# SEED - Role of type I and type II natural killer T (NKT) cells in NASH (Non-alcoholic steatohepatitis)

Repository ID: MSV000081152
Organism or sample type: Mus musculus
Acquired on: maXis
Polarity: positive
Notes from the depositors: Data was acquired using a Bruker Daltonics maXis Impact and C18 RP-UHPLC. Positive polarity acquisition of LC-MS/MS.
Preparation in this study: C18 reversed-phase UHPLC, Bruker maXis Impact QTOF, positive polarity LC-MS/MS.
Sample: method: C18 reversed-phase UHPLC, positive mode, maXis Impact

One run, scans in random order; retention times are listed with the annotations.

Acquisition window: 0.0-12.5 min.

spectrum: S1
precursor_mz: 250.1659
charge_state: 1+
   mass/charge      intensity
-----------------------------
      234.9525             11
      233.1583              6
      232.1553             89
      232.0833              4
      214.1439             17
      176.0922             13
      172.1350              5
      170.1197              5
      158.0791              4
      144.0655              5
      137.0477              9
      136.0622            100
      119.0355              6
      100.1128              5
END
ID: Best ion formula, uncertain: C11H24NO5+. (p = 0.50). It comes off at 0.8 min.
Possible structures for C11H23NO5 [M+H]+ (probability): 3,4,5,6-tetrahydroxy-2-(pentylamino)hexanal, CCCCCNC(C=O)C(O)C(O)C(O)CO (0.40); not listed (0.60)

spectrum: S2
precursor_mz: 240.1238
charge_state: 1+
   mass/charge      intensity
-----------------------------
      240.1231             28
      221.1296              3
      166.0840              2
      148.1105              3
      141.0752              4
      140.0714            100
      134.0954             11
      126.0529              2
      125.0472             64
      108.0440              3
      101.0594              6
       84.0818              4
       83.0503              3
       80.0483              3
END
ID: C12H18NO4+; most likely C12H17NO4 as [M+H]+. No structure assigned. (p = 0.97). It comes off at 2.7 min.

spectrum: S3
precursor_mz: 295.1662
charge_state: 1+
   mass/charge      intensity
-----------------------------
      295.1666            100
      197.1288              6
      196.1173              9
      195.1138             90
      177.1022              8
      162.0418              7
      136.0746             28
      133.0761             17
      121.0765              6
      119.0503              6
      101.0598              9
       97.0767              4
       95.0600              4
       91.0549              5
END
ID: Fragments: 195.1138 C10H15N2O2+, 177.1022 C10H13N2O+, 133.0761 C8H9N2+, 101.0598 C5H9O2+. Composition C15H23N2O4+; not identified further. (p = 0.99). It comes off at 3.0 min.

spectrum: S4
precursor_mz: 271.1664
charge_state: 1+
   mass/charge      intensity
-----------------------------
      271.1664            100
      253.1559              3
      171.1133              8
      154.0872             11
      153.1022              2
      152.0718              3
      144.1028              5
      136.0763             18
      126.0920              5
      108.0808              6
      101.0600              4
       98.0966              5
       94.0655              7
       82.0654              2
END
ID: C13H23N2O4+; most likely C13H22N2O4 as [M+H]+. No structure assigned. (p = 0.78). It comes off at 2.9 min.
Possible structures for C13H22N2O4 [M+H]+ (probability): O=C(O)CCCCN=CCC=NCCCCC(=O)O (in silico) (0.10); not listed (0.90)

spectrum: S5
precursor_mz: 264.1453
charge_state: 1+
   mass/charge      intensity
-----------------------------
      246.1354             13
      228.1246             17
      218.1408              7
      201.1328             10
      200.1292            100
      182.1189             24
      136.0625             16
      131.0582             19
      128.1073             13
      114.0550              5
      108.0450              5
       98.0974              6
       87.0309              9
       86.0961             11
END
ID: Main product ions: 200.1292 C10H18NO3+, 182.1189 C10H16NO2+. C11H22NO6+; most likely C11H21NO6 as [M+H]+. No structure assigned. (p = 0.97). It comes off at 0.6 min.
Possible structures for C11H21NO6 [M+H]+ (probability): CC(C)CC(NCC(=O)C(O)C(O)CO)C(=O)O (0.19); CC(C)CC(NCC1(O)OCC(O)C1O)C(=O)O (in silico) (0.16); not listed (0.65)

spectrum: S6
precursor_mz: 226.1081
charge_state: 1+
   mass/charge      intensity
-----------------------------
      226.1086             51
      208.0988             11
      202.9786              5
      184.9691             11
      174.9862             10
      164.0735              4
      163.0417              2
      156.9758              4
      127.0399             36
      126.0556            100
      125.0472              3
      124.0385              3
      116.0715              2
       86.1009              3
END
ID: C11H16NO4+; most likely C11H15NO4 as [M+H]+. No structure assigned. (p = 0.94). It comes off at 2.4 min.
Possible structures for C11H15NO4 [M+H]+ (probability): 5-(3-hydroxy-2-methyl-4-oxo-1-pyridinyl)pentanoic acid, Cc1c(O)c(=O)ccn1CCCCC(=O)O (0.22); not listed (0.78)

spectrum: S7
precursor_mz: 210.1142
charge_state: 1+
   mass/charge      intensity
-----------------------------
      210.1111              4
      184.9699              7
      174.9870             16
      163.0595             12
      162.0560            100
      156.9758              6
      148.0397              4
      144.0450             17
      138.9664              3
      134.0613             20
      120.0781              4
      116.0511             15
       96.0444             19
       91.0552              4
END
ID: Main product ions: 162.0560 C9H8NO2+, 134.0613 C8H8NO+. Composition C11H16NO3+; not identified further. (p = 0.99). It comes off at 2.8 min.

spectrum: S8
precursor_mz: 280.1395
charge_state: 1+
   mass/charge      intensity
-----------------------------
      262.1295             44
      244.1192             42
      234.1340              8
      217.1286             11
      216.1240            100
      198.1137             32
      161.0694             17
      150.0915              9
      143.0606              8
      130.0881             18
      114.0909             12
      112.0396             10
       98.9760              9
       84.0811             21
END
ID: C11H22NO7+; most likely C11H21NO7 as [M+H]+. No structure assigned. (p = 0.96). It comes off at 0.4 min.
Possible structures for C11H21NO7 [M+H]+ (probability): CC(C)C(NCC(=O)C(O)C(O)C(O)CO)C(=O)O (0.22); N-(1-Deoxy-1-fructosyl)valine, CC(C)C(NCC1(O)OC(CO)C(O)C1O)C(=O)O (0.20); N-(1-deoxy-fructopyranos-1-yl)-valine betaine, CC(C)C(NCC1(O)OCC(O)C(O)C1O)C(=O)O (0.19); CC(C)C(NC(C=O)C(O)C(O)C(O)CO)C(=O)O (0.08); not listed (0.31)

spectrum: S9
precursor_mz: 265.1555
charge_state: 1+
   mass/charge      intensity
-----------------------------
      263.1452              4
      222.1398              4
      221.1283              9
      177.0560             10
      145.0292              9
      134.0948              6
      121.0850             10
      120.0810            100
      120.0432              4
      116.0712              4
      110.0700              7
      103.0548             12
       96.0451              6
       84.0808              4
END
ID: C14H21N2O3+; most likely C14H20N2O3 as [M+H]+. No structure assigned. Likely class: Carboxylic acids and derivatives. (p = 0.91). It comes off at 2.9 min.

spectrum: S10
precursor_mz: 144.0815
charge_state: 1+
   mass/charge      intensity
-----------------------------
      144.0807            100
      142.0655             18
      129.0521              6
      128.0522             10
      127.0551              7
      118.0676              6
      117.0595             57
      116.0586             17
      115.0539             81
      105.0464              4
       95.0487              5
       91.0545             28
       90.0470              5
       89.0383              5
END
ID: Composition C10H10N+; not identified further. (p = 1.00). It comes off at 2.5 min.

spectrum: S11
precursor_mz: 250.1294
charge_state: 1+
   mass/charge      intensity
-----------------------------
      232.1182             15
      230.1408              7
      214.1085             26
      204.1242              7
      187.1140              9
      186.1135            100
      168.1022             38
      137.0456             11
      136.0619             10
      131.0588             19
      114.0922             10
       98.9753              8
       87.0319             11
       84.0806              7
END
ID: C10H20NO6+; most likely C10H19NO6 as [M+H]+. No structure assigned. (p = 0.97). It comes off at 0.4 min.
Possible structures for C10H19NO6 [M+H]+ (probability): CC(C)C(NCC(=O)C(O)C(O)CO)C(=O)O (0.10); CC(C)C(NCC1(O)OCC(O)C1O)C(=O)O (in silico) (0.06); CC(C)C(NC(C=O)C(O)C(O)CO)C(=O)O (in silico) (0.03); not listed (0.81)

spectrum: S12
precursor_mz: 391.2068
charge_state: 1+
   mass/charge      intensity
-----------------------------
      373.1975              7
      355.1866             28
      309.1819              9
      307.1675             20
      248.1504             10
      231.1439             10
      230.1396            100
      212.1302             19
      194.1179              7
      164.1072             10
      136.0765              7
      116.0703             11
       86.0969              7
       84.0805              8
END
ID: C17H31N2O8+; most likely C17H30N2O8 as [M+H]+. No structure assigned. (p = 0.93). It comes off at 2.8 min.
Possible structures for C17H30N2O8 [M+H]+ (probability): CC(C)CC(NCC(=O)C(O)C(O)C(O)CO)C(=O)N1CCCC1C(=O)O (in silico) (0.12); CCC(C)C(NCC(=O)C(O)C(O)C(O)CO)C(=O)N1CCCC1C(=O)O (in silico) (0.04); not listed (0.84)
